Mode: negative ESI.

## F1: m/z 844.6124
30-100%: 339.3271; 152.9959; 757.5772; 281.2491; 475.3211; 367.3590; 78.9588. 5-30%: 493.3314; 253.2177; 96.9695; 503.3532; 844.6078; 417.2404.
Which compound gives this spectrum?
Level 3: PS 40:1 | C46H88NO10P | [M-H]-.
Peaks:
- m/z 78.9588 O3P-
- m/z 96.9695 H2O4P-
- m/z 152.9959 C3H6O5P-
- m/z 253.2177 C16H29O2-
- m/z 281.2491 C18H33O2-
- m/z 339.3271 C22H43O2-
- m/z 367.3590 C24H47O2-
- m/z 417.2404 C21H38O6P-
- m/z 475.3211 C25H48O6P-
- m/z 493.3314 C25H50O7P-
- m/z 757.5772 C43H82O8P- (loss of C3H5NO2)
- m/z 844.6078 C46H87NO10P- (precursor)

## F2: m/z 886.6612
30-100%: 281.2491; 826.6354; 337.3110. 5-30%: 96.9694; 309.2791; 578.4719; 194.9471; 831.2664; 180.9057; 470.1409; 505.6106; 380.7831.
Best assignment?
[M+HCOO]- of PC 40:2, C48H92NO8P (rule-based lipid annotation).
Peaks:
- m/z 96.9694 H2O4P-
- m/z 281.2491 C18H33O2-
- m/z 309.2791 C20H37O2-
- m/z 337.3110 C22H41O2-
- m/z 578.4719 C35H65NO3P-
- m/z 826.6354 C47H89NO8P- (loss of C2H4O2)

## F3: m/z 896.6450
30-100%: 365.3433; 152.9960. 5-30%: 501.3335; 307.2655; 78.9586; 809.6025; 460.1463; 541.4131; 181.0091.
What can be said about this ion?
Fragments are those of a phosphatidylserine. Mass fits PS 20:2_24:1, C50H92NO10P, as [M-H]-.
Peaks:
- m/z 78.9586 O3P-
- m/z 152.9960 C3H6O5P-
- m/z 307.2655 C20H35O2-
- m/z 365.3433 C24H45O2-
- m/z 541.4131 C31H57O7-

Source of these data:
Sample origin: Homo sapiens
Instrument: Thermo Q Exactive Orbitrap
Study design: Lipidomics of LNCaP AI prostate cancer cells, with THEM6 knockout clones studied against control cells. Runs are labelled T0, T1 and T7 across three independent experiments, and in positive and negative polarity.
Method: negative polarity, reversed-phase C18
Strain: LNCaP AI
Extract: butanol-methanol (1:1)
Material: LNCaP AI cells
Sample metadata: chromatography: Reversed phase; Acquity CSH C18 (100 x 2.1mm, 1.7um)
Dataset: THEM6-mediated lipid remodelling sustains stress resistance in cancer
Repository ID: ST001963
